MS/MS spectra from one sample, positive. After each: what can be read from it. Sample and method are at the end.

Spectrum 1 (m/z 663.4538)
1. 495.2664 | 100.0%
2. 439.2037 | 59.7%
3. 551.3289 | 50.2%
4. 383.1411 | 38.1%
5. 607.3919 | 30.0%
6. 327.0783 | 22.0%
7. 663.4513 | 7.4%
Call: C42H63O4P, seen as [M+H]+. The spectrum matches Tris(2,4-di-tert-butylphenyl)phosphate, CC(C)(C)c1ccc(OP(=O)(Oc2ccc(C(C)(C)C)cc2C(C)(C)C)Oc2ccc(C(C)(C)C)cc2C(C)(C)C)c(C(C)(C)C)c1 (MSI level 2). tR 11.5 min.

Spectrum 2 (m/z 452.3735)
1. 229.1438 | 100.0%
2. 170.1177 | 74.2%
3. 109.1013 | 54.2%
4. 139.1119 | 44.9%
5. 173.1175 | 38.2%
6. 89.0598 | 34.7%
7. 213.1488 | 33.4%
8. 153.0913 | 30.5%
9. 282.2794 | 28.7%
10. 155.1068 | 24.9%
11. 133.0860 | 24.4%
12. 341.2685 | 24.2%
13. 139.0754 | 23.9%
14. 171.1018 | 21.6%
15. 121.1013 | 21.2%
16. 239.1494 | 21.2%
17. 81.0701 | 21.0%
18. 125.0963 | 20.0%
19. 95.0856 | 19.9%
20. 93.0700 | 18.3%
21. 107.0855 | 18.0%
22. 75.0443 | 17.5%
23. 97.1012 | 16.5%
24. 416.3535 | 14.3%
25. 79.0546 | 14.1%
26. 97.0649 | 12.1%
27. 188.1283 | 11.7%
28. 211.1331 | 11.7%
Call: Composition C27H50NO4+; not identified further. tR 11.6 min.

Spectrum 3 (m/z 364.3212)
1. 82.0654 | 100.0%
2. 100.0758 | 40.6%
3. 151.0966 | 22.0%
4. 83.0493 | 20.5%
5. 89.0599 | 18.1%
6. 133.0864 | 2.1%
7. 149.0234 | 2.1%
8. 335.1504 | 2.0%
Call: Composition C23H42NO2+; not identified further. tR 11.6 min.

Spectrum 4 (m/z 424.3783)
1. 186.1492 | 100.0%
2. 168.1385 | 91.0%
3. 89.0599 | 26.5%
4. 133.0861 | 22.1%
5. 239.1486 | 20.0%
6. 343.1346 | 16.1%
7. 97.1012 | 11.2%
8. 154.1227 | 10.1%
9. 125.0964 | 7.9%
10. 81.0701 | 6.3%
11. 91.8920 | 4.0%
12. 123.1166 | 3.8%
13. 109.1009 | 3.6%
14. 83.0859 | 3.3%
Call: Composition C26H50NO3+; not identified further. tR 11.6 min.

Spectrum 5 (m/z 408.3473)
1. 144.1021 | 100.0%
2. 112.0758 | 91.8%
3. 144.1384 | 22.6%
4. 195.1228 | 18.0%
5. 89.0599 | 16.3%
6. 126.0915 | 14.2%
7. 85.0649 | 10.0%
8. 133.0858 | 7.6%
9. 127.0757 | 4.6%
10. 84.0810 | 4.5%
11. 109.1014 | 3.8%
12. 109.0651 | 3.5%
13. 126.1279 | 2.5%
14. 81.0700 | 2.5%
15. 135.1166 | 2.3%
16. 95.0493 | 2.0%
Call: Composition C25H46NO3+; not identified further. tR 11.7 min.

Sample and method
Source given for the study: environmental samples
Instrument: Q Exactive
Study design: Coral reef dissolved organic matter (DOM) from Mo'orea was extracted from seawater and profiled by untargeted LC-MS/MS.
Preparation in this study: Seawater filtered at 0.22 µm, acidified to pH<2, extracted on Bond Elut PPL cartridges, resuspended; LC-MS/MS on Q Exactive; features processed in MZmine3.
Method: Q Exactive LC-MS/MS, PPL extract
Setting: coral reef, Mo'orea
Material: seawater DOM (PPL extract)
Project: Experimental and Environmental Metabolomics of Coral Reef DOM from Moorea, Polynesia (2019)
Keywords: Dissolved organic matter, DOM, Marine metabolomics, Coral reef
